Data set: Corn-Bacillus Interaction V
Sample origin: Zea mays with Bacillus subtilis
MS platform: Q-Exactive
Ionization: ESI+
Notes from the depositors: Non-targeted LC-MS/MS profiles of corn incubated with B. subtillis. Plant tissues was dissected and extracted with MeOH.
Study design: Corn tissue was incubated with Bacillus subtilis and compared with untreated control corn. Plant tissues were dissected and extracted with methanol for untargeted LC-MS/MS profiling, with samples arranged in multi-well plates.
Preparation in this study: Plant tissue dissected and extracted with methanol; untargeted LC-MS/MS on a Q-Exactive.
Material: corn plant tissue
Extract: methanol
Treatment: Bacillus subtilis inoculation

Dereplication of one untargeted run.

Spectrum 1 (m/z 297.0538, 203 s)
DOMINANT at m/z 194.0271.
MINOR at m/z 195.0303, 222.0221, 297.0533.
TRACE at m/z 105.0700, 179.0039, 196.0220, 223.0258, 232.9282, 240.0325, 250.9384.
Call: Tentative composition C12H13N2O5S+.
Annotated peaks: 194.0271 = C9H8NO2S+; 222.0221 = C10H8NO3S+ (C2H5NO2 lost); 240.0325 = C10H10NO4S+ (C2H3NO lost); 297.0533 = C12H13N2O5S+ (precursor)

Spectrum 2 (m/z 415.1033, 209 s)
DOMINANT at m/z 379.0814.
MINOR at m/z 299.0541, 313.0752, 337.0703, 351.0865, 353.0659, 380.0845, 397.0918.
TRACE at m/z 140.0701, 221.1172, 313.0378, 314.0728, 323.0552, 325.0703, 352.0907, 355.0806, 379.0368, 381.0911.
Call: Ion formula C21H19O9+; adduct and structure open.
Annotated peaks: 299.0541 = C16H11O6+; 323.0552 = C18H11O6+ (C3H8O3 lost); 325.0703 = C18H13O6+ (C3H6O3 lost); 337.0703 = C19H13O6+ (C2H6O3 lost); 351.0865 = C20H15O6+ (CH2O2 + H2O lost); 353.0659 = C19H13O7+ (C2H6O2 lost); 355.0806 = C19H15O7+ (C2H4O2 lost); 379.0814 = C21H15O7+ (2 H2O lost); 397.0918 = C21H17O8+ (H2O lost)

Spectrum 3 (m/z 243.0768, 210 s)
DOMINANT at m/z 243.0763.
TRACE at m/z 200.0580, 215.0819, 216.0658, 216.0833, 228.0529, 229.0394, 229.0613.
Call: Tentative composition C13H11N2O3+.
Annotated peaks: 200.0580 = C11H8N2O2+•; 215.0819 = C12H11N2O2+ (CO lost); 216.0658 = C12H10NO3+ (HCN lost); 228.0529 = C12H8N2O3+•; 229.0613 = C12H9N2O3+ (CH2 lost); 243.0763 = C13H11N2O3+ (precursor)

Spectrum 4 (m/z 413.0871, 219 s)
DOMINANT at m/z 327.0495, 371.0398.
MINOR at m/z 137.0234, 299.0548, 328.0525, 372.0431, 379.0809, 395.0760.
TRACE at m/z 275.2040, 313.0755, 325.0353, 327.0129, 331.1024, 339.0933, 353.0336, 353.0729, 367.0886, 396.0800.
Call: Ion formula C21H17O9+; adduct and structure open.
Annotated peaks: 137.0234 = C7H5O3+; 299.0548 = C16H11O6+; 325.0353 = C17H9O7+ (C4H8O2 lost); 327.0495 = C17H11O7+ (C4H6O2 lost); 371.0398 = C18H11O9+ (C3H6 lost); 395.0760 = C21H15O8+ (H2O lost)

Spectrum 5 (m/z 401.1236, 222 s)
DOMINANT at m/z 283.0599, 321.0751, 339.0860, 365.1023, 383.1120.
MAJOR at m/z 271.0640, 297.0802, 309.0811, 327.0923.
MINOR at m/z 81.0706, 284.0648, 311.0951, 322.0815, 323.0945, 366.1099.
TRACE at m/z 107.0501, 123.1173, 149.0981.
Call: Likely formula C21H20O8 ([M+H]+, ion C21H21O8+).
Possible structures for C21H20O8 [M+H]+ (probability): Torosaflavone A, CC1OC(c2c(O)cc3oc(-c4ccc(O)cc4)cc(=O)c3c2O)CC(O)C1O, p=0.06; 7-De-O-methylaciculatin, CC1OC(c2c(O)cc(O)c3c(=O)cc(-c4ccc(O)cc4)oc23)CC(O)C1O, p=0.04; something else, p=0.90
Annotated peaks: 81.0706 = C6H9+; 107.0501 = C7H7O+; 123.1173 = C9H15+; 283.0599 = C16H11O5+; 321.0751 = C19H13O5+ (C2H8O3 lost); 339.0860 = C19H15O6+ (C2H6O2 lost); 365.1023 = C21H17O6+ (2 H2O lost); 366.1099 = C21H18O6+•; 383.1120 = C21H19O7+ (H2O lost)

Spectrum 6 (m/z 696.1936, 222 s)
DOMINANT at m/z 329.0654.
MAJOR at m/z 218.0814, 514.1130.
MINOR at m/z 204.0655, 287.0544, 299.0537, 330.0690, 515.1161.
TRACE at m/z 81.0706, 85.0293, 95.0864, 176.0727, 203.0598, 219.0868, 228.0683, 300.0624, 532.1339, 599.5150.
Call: Not annotated.

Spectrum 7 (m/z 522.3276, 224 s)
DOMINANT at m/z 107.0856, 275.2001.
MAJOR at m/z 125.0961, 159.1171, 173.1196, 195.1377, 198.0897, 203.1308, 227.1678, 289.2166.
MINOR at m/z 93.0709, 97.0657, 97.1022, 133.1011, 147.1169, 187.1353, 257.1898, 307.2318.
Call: Ion formula C25H48NO10+; adduct and structure open.
Annotated peaks: 93.0709 = C7H9+; 97.0657 = C6H9O+; 97.1022 = C7H13+; 107.0856 = C8H11+; 125.0961 = C8H13O+; 133.1011 = C10H13+; 147.1169 = C11H15+; 159.1171 = C12H15+; 173.1196 = C12H15N+•; 187.1353 = C13H17N+•; 195.1377 = C12H19O2+; 198.0897 = C10H14O4+•; 203.1308 = C13H17NO+•; 227.1678 = C16H21N+•; 257.1898 = C18H25O+; 275.2001 = C18H27O2+

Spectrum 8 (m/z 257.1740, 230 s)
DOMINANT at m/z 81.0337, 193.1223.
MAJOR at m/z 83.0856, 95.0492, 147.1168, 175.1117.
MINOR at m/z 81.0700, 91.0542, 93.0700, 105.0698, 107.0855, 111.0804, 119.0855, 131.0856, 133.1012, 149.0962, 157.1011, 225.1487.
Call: Likely formula C14H24O4 ([M+H]+, ion C14H25O4+).
Annotated peaks: 81.0337 = C5H5O+; 81.0700 = C6H9+; 83.0856 = C6H11+; 91.0542 = C7H7+; 93.0700 = C7H9+; 95.0492 = C6H7O+; 105.0698 = C8H9+; 107.0855 = C8H11+; 111.0804 = C7H11O+; 119.0855 = C9H11+; 131.0856 = C10H11+; 133.1012 = C10H13+; 147.1168 = C11H15+; 157.1011 = C12H13+; 175.1117 = C12H15O+ (C2H10O3 lost); 193.1223 = C12H17O2+ (C2H8O2 lost); 225.1487 = C13H21O3+ (CH4O lost)

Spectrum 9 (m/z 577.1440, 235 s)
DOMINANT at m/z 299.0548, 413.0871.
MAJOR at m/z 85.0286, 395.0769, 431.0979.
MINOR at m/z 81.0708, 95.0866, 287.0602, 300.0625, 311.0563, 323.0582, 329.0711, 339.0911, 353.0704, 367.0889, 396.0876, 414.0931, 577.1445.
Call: No annotation.

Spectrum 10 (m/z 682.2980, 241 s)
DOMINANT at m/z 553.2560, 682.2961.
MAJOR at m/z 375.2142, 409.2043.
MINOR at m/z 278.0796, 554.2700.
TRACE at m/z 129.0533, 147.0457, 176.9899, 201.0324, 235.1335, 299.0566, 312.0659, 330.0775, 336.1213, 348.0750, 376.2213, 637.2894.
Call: No confident match or formula.

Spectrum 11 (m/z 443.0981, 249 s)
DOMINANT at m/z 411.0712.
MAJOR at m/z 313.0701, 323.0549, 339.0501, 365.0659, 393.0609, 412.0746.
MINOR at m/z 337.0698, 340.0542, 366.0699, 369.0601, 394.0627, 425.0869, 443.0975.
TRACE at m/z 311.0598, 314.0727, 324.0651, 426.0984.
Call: Likely formula C22H18O10 ([M+H]+, ion C22H19O10+).
Annotated peaks: 313.0701 = C17H13O6+; 323.0549 = C18H11O6+; 337.0698 = C19H13O6+; 339.0501 = C18H11O7+; 365.0659 = C20H13O7+ (C2H6O3 lost); 369.0601 = C19H13O8+ (C3H6O2 lost); 393.0609 = C21H13O8+ (CH6O2 lost); 411.0712 = C21H15O9+ (CH4O lost); 425.0869 = C22H17O9+ (H2O lost); 443.0975 = C22H19O10+ (precursor)

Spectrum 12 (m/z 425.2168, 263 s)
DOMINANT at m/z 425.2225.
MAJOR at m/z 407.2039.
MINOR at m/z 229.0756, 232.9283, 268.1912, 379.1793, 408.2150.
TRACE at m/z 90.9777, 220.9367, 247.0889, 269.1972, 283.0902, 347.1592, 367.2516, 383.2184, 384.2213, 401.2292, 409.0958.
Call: Unassigned.

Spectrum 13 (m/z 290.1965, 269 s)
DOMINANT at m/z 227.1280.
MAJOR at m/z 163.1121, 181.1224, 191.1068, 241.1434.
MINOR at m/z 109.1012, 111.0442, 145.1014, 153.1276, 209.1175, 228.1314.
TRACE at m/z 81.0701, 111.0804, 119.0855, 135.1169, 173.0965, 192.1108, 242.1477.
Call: Likely formula C14H24O5 ([M+NH4]+, ion C14H28NO5+).
Annotated peaks: 81.0701 = C6H9+; 109.1012 = C8H13+; 111.0442 = C6H7O2+; 111.0804 = C7H11O+; 119.0855 = C9H11+; 135.1169 = C10H15+; 145.1014 = C11H13+; 153.1276 = C10H17O+; 163.1121 = C11H15O+; 173.0965 = C12H13O+; 181.1224 = C11H17O2+; 191.1068 = C12H15O2+ (C2H13NO3 lost); 209.1175 = C12H17O3+ (C2H11NO2 lost); 227.1280 = C12H19O4+ (C2H9NO lost); 241.1434 = C13H21O4+ (CH7NO lost)

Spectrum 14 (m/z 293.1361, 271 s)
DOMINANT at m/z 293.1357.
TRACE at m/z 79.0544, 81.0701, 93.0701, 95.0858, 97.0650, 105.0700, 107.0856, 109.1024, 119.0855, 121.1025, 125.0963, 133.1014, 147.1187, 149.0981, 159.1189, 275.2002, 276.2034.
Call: Ion formula C14H22NaO5+; adduct and structure open. Another ion of the same compound would help confirm this.
Annotated peaks: 79.0544 = C6H7+; 81.0701 = C6H9+; 93.0701 = C7H9+; 95.0858 = C7H11+; 97.0650 = C6H9O+; 105.0700 = C8H9+; 107.0856 = C8H11+; 119.0855 = C9H11+; 125.0963 = C8H13O+; 133.1014 = C10H13+; 293.1357 = C14H22NaO5+ (precursor)

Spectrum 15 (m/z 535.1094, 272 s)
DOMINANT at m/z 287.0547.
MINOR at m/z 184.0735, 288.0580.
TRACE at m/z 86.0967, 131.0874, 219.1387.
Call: Ion formula C24H23O14+; adduct and structure open. Likely class: Flavonoids.
Annotated peaks: 184.0735 = C9H12O4+•; 287.0547 = C15H11O6+

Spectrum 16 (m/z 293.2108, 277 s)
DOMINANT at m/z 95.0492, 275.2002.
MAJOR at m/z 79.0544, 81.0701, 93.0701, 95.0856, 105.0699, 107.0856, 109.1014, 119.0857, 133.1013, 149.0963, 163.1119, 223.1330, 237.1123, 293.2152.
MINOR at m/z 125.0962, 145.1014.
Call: No confident match or formula.

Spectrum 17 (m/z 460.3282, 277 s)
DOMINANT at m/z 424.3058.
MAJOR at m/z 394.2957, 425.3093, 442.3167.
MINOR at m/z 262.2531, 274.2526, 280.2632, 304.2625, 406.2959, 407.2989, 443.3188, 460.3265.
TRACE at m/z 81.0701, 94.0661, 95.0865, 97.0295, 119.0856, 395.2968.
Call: Ion formula C24H46NO7+; adduct and structure open.
Annotated peaks: 81.0701 = C6H9+; 94.0661 = C6H8N+; 95.0865 = C7H11+; 119.0856 = C9H11+; 262.2531 = C18H32N+; 280.2632 = C18H34NO+; 394.2957 = C23H40NO4+ (CH6O3 lost); 406.2959 = C24H40NO4+ (3 H2O lost); 424.3058 = C24H42NO5+ (2 H2O lost); 442.3167 = C24H44NO6+ (H2O lost); 460.3265 = C24H46NO7+ (precursor)

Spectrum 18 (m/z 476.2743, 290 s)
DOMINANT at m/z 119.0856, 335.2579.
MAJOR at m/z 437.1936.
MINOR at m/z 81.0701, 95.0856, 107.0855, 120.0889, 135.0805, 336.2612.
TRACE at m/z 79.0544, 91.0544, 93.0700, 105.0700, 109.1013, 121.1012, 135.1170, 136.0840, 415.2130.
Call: Ion formula C23H43NO7P+; adduct and structure open.
Annotated peaks: 79.0544 = C6H7+; 81.0701 = C6H9+; 91.0544 = C7H7+; 93.0700 = C7H9+; 95.0856 = C7H11+; 107.0855 = C8H11+; 109.1013 = C8H13+; 119.0856 = C9H11+; 121.1012 = C9H13+; 135.0805 = C9H11O+; 335.2579 = C21H35O3+

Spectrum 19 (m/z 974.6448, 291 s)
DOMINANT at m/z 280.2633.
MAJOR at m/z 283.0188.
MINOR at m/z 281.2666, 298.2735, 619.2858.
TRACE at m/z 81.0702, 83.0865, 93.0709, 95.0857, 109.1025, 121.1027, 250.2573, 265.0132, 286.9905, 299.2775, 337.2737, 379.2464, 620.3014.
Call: Unassigned.

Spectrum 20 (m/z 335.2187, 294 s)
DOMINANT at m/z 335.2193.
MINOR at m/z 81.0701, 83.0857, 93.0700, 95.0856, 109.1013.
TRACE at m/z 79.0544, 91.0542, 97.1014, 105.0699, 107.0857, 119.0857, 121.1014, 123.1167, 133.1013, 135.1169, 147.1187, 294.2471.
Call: Likely formula C18H32O4 ([M+Na]+, ion C18H32NaO4+).
Annotated peaks: 79.0544 = C6H7+; 81.0701 = C6H9+; 83.0857 = C6H11+; 91.0542 = C7H7+; 93.0700 = C7H9+; 95.0856 = C7H11+; 97.1014 = C7H13+; 105.0699 = C8H9+; 107.0857 = C8H11+; 109.1013 = C8H13+; 119.0857 = C9H11+; 121.1014 = C9H13+; 123.1167 = C9H15+; 133.1013 = C10H13+; 135.1169 = C10H15+; 335.2193 = C18H32NaO4+ (precursor)

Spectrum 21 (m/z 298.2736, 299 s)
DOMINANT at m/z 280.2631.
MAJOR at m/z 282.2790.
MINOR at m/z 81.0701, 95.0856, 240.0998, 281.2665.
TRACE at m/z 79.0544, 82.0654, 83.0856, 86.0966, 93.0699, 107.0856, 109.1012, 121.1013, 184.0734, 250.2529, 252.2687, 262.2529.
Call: Likely formula C18H35NO2 ([M+H]+, ion C18H36NO2+).
Annotated peaks: 79.0544 = C6H7+; 81.0701 = C6H9+; 82.0654 = C5H8N+; 83.0856 = C6H11+; 86.0966 = C5H12N+; 93.0699 = C7H9+; 95.0856 = C7H11+; 107.0856 = C8H11+; 109.1012 = C8H13+; 121.1013 = C9H13+; 250.2529 = C17H32N+ (CH4O2 lost); 252.2687 = C17H34N+ (CH2O2 lost); 262.2529 = C18H32N+ (2 H2O lost); 280.2631 = C18H34NO+ (H2O lost)

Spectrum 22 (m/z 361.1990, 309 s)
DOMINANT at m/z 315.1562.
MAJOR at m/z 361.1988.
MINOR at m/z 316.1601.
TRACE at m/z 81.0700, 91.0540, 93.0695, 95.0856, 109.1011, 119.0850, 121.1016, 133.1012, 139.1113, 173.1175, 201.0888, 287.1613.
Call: Likely formula C19H30O5 ([M+Na]+, ion C19H30NaO5+).
Annotated peaks: 109.1011 = C8H13+; 287.1613 = C16H24NaO3+ (C3H6O2 lost); 315.1562 = C17H24NaO4+ (C2H6O lost); 361.1988 = C19H30NaO5+ (precursor)

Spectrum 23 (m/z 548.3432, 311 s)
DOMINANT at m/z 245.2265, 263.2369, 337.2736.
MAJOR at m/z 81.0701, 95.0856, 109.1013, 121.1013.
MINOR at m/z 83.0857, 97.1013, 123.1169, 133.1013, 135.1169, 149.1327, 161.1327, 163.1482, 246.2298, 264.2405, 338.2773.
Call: Likely formula C27H46O10 ([M+NH4]+, ion C27H50NO10+).
Annotated peaks: 81.0701 = C6H9+; 83.0857 = C6H11+; 95.0856 = C7H11+; 97.1013 = C7H13+; 109.1013 = C8H13+; 121.1013 = C9H13+; 123.1169 = C9H15+; 133.1013 = C10H13+; 135.1169 = C10H15+; 149.1327 = C11H17+; 161.1327 = C12H17+; 163.1482 = C12H19+; 245.2265 = C18H29+; 263.2369 = C18H31O+; 337.2736 = C21H37O3+

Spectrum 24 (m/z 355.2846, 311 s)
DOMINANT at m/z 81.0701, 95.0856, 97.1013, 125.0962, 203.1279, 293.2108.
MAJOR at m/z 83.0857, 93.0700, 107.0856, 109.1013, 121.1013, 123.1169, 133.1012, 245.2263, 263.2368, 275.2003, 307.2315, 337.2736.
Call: Likely formula C21H38O4 ([M+H]+, ion C21H39O4+).
Annotated peaks: 81.0701 = C6H9+; 83.0857 = C6H11+; 93.0700 = C7H9+; 95.0856 = C7H11+; 97.1013 = C7H13+; 107.0856 = C8H11+; 109.1013 = C8H13+; 121.1013 = C9H13+; 123.1169 = C9H15+; 125.0962 = C8H13O+; 133.1012 = C10H13+; 203.1279 = C10H19O4+; 245.2263 = C18H29+; 263.2368 = C18H31O+ (C3H8O3 lost); 275.2003 = C18H27O2+ (C3H12O2 lost); 293.2108 = C18H29O3+ (C3H10O lost); 337.2736 = C21H37O3+ (H2O lost)

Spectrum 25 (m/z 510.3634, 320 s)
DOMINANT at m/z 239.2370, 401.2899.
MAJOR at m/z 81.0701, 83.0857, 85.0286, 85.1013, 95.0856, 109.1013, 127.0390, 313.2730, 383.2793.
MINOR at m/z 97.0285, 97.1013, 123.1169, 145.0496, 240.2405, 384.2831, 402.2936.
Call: Likely formula C25H48O9 ([M+NH4]+, ion C25H52NO9+).
Possible structures for C25H48O9 [M+NH4]+ (probability): CCCCCCCCCCCCCCCC(=O)OCC1OC(OCC(O)CO)C(O)C(O)C1O, p=0.14; CCCCCCCCCCCCCCCC(=O)OCC1OC(OC(CO)CO)C(O)C(O)C1O (in silico), p=0.03; something else, p=0.83
Annotated peaks: 81.0701 = C6H9+; 83.0857 = C6H11+; 85.0286 = C4H5O2+; 85.1013 = C6H13+; 95.0856 = C7H11+; 97.0285 = C5H5O2+; 97.1013 = C7H13+; 109.1013 = C8H13+; 123.1169 = C9H15+; 127.0390 = C6H7O3+; 145.0496 = C6H9O4+; 239.2370 = C16H31O+; 313.2730 = C19H37O3+; 383.2793 = C22H39O5+; 401.2899 = C22H41O6+

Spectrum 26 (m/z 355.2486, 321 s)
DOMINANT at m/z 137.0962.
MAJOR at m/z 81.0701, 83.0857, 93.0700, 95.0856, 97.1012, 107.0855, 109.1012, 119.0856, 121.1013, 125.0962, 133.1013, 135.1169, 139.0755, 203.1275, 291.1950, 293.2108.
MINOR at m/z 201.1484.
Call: Ion formula C20H35O5+; adduct and structure open.
Annotated peaks: 81.0701 = C6H9+; 83.0857 = C6H11+; 93.0700 = C7H9+; 95.0856 = C7H11+; 97.1012 = C7H13+; 107.0855 = C8H11+; 109.1012 = C8H13+; 119.0856 = C9H11+; 121.1013 = C9H13+; 125.0962 = C8H13O+; 133.1013 = C10H13+; 135.1169 = C10H15+; 137.0962 = C9H13O+; 139.0755 = C8H11O2+; 201.1484 = C11H21O3+; 203.1275 = C10H19O4+; 291.1950 = C18H27O3+ (C2H8O2 lost); 293.2108 = C18H29O3+ (C2H6O2 lost)

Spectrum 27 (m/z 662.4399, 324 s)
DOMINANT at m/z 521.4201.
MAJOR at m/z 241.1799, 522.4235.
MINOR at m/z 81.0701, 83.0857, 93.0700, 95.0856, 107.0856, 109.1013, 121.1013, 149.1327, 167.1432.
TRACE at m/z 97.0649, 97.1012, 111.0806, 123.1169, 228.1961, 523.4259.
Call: Ion formula C34H65NO9P+; adduct and structure open. Likely class: Glycerophospholipids.
Annotated peaks: 81.0701 = C6H9+; 83.0857 = C6H11+; 93.0700 = C7H9+; 95.0856 = C7H11+; 97.0649 = C6H9O+; 97.1012 = C7H13+; 107.0856 = C8H11+; 109.1013 = C8H13+; 111.0806 = C7H11O+; 121.1013 = C9H13+; 123.1169 = C9H15+; 149.1327 = C11H17+; 167.1432 = C11H19O+; 228.1961 = C13H26NO2+; 241.1799 = C14H25O3+; 521.4201 = C32H57O5+

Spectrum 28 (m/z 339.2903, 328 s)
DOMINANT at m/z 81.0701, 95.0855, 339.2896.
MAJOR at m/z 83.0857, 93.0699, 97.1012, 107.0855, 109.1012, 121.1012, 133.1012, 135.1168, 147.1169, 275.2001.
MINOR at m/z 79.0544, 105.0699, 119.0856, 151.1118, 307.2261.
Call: Level 3: related to the [M+H]+ ion of Chaulmoogric Acid, O=C(O)CCCCCCCCCCCCC1C=CCC1, with +C3H6O (+58.0419 Da). Formula C21H38O3, [M+H]+. The scaffold is a hypothesis.
Annotated peaks: 79.0544 = C6H7+; 81.0701 = C6H9+; 83.0857 = C6H11+; 93.0699 = C7H9+; 95.0855 = C7H11+; 97.1012 = C7H13+; 105.0699 = C8H9+; 107.0855 = C8H11+; 109.1012 = C8H13+; 119.0856 = C9H11+; 121.1012 = C9H13+; 133.1012 = C10H13+; 135.1168 = C10H15+; 147.1169 = C11H15+; 151.1118 = C10H15O+; 339.2896 = C21H39O3+ (precursor)

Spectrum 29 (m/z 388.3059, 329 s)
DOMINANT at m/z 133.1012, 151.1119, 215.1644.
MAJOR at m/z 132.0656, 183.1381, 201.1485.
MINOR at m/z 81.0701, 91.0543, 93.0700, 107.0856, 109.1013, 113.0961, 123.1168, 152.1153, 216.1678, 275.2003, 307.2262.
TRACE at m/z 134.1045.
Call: Ion formula C21H42NO5+; adduct and structure open.
Annotated peaks: 81.0701 = C6H9+; 91.0543 = C7H7+; 93.0700 = C7H9+; 107.0856 = C8H11+; 109.1013 = C8H13+; 113.0961 = C7H13O+; 123.1168 = C9H15+; 133.1012 = C10H13+; 151.1119 = C10H15O+; 183.1381 = C11H19O2+; 201.1485 = C11H21O3+; 215.1644 = C12H23O3+; 275.2003 = C18H27O2+; 307.2262 = C19H31O3+ (C2H11NO2 lost)
